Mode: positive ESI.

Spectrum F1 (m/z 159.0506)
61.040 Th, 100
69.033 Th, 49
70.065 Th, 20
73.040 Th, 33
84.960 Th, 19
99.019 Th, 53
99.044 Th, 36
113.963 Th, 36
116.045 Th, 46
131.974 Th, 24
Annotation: Ion C4H7N4O3+, likely [M+H]+ of C4H6N4O3; structure open. Retention time: 18 s.
Candidates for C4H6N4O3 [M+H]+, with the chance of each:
- Allantoin, NC(=O)NC1N=C(O)N=C1O (45%)
- 6-amino-5-nitroso-1,3-diazinane-2,4-dione, NC1NC(=O)NC(=O)C1N=O (6%)
- (5-hydroxy-2-oxo-1H-imidazol-3-yl)urea, NC(=O)Nn1cc(O)[nH]c1=O (4%)
- not listed (45%)
Peak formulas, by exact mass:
- 73.040 = C2H5N2O+ (C2H2N2O2 lost)
- 99.019 = C3H3N2O2+ (CH4N2O lost)
- 116.045 = C3H6N3O2+ (HNCO lost)

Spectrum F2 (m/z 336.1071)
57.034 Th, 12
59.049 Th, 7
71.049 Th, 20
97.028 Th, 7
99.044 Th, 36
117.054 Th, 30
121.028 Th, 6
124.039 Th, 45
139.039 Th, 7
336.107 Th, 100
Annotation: Composition C16H18NO7+; not identified further. Retention time: 28 s.
Peak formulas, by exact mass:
- 57.034 = C3H5O+
- 59.049 = C3H7O+
- 71.049 = C4H7O+
- 97.028 = C5H5O2+
- 99.044 = C5H7O2+
- 117.054 = C5H9O3+
- 121.028 = C7H5O2+
- 124.039 = C6H6NO2+
- 139.039 = C7H7O3+
- 336.107 = C16H18NO7+ (precursor)

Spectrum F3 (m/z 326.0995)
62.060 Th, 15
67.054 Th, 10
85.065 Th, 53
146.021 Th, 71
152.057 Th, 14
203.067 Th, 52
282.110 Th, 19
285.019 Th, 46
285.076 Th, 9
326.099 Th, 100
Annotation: Ion C16H17NNaO5+, likely [M+Na]+ of C16H17NO5; structure open. Retention time: 54 s.
Peak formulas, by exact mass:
- 62.060 = C2H8NO+
- 67.054 = C5H7+
- 85.065 = C5H9O+
- 146.021 = C6H5NNaO2+
- 203.067 = C10H12NaO3+
- 282.110 = C15H17NNaO3+ (CO2 lost)
- 285.076 = C16H13O5+ (H4NNa lost)
- 326.099 = C16H17NNaO5+ (precursor)

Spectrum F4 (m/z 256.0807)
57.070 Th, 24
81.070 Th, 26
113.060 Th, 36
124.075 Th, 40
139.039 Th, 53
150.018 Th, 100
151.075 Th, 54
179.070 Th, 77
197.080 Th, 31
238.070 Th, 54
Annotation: Ion C11H14NO6+, likely [M+H]+ of C11H13NO6; structure open. Retention time: 69 s.
Peak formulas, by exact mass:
- 57.070 = C4H9+
- 81.070 = C6H9+
- 113.060 = C6H9O2+
- 124.075 = C7H10NO+
- 139.039 = C7H7O3+
- 150.018 = C7H4NO3+
- 151.075 = C9H11O2+
- 179.070 = C10H11O3+ (CH3NO3 lost)
- 197.080 = C10H13O4+ (CHNO2 lost)
- 238.070 = C11H12NO5+ (H2O lost)

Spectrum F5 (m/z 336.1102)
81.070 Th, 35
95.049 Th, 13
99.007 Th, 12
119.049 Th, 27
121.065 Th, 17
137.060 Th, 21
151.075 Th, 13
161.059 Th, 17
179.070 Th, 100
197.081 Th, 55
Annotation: Ion C13H22NO7S+, likely [M+NH4]+ of C13H18O7S; structure open. Retention time: 78 s.
Peak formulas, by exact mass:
- 81.070 = C6H9+
- 95.049 = C6H7O+
- 99.007 = C4H3O3+
- 119.049 = C8H7O+
- 121.065 = C8H9O+
- 137.060 = C8H9O2+
- 151.075 = C9H11O2+
- 161.059 = C10H9O2+
- 179.070 = C10H11O3+
- 197.081 = C10H13O4+

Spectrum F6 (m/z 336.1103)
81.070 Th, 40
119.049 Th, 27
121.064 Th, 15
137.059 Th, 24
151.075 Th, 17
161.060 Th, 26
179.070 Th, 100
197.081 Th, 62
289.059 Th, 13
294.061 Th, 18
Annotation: Ion C13H22NO7S+, likely [M+NH4]+ of C13H18O7S; structure open. Retention time: 110 s.
Peak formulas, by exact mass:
- 81.070 = C6H9+
- 119.049 = C8H7O+
- 121.064 = C8H9O+
- 137.059 = C8H9O2+
- 151.075 = C9H11O2+
- 161.060 = C10H9O2+
- 179.070 = C10H11O3+
- 197.081 = C10H13O4+

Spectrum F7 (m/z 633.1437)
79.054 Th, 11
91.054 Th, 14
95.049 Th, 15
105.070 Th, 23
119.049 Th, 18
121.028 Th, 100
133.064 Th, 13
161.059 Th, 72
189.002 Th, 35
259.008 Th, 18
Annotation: C29H29O16+ fits the precursor and fragments; [M+H]+ of C29H28O16. Structure not assigned. Retention time: 127 s.
Peak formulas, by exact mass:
- 79.054 = C6H7+
- 91.054 = C7H7+
- 95.049 = C6H7O+
- 105.070 = C8H9+
- 119.049 = C8H7O+
- 121.028 = C7H5O2+
- 133.064 = C9H9O+
- 161.059 = C10H9O2+
- 189.002 = C6H5O7+
- 259.008 = C9H7O9+

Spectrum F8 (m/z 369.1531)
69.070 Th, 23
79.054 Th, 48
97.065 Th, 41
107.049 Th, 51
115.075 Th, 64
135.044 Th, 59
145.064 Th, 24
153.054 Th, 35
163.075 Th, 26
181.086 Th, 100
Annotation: Ion C18H25O8+, likely [M+H]+ of C18H24O8; structure open. Retention time: 160 s.
Peak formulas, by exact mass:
- 69.070 = C5H9+
- 79.054 = C6H7+
- 97.065 = C6H9O+
- 107.049 = C7H7O+
- 115.075 = C6H11O2+
- 135.044 = C8H7O2+
- 145.064 = C10H9O+
- 153.054 = C8H9O3+
- 163.075 = C10H11O2+
- 181.086 = C10H13O3+

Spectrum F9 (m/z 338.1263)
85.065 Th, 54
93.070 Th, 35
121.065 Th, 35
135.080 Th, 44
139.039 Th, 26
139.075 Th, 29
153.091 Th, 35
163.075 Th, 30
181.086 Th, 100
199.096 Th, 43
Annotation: Ion C13H24NO7S+, likely [M+NH4]+ of C13H20O7S; structure open. Retention time: 177 s.
Peak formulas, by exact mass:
- 85.065 = C5H9O+
- 93.070 = C7H9+
- 121.065 = C8H9O+
- 135.080 = C9H11O+
- 139.039 = C7H7O3+
- 139.075 = C8H11O2+
- 153.091 = C9H13O2+
- 163.075 = C10H11O2+
- 181.086 = C10H13O3+
- 199.096 = C10H15O4+

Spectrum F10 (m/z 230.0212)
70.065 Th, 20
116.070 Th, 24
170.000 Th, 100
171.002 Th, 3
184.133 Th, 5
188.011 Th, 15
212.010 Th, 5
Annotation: Ion C9H9ClNO4+, likely [M+H]+ of C9H8ClNO4; structure open. Likely class: Benzene and substituted derivatives. Retention time: 191 s.
Peak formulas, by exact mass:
- 170.000 = C7H5ClNO2+ (C2H4O2 lost)
- 188.011 = C7H7ClNO3+ (C2H2O lost)
- 212.010 = C9H7ClNO3+ (H2O lost)

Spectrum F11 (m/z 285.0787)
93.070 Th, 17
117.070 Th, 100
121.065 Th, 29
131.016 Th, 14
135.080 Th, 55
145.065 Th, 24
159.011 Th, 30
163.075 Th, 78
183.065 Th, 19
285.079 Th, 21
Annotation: Composition C13H17O5S+; not identified further. Retention time: 192 s.
Peak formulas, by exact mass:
- 93.070 = C7H9+
- 117.070 = C9H9+
- 121.065 = C8H9O+
- 131.016 = C5H7O2S+
- 135.080 = C9H11O+
- 145.065 = C10H9O+
- 159.011 = C6H7O3S+
- 163.075 = C10H11O2+
- 183.065 = C9H11O4+
- 285.079 = C13H17O5S+ (precursor)

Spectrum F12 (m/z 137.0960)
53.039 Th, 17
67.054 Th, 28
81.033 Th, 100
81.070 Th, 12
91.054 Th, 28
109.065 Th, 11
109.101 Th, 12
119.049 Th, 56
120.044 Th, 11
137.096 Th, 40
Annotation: Composition C9H13O+; not identified further. Retention time: 195 s.
Peak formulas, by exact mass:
- 53.039 = C4H5+ (C5H8O lost)
- 67.054 = C5H7+ (C4H6O lost)
- 81.033 = C5H5O+ (C4H8 lost)
- 81.070 = C6H9+ (C3H4O lost)
- 91.054 = C7H7+ (C2H6O lost)
- 109.065 = C7H9O+ (C2H4 lost)
- 109.101 = C8H13+ (CO lost)
- 137.096 = C9H13O+ (precursor)

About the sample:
Source: Alternaria
MS platform: Q Exactive
Sample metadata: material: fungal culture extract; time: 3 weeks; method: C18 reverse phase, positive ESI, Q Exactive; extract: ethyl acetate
Project: Chemical and Genetic Fungal Diversity
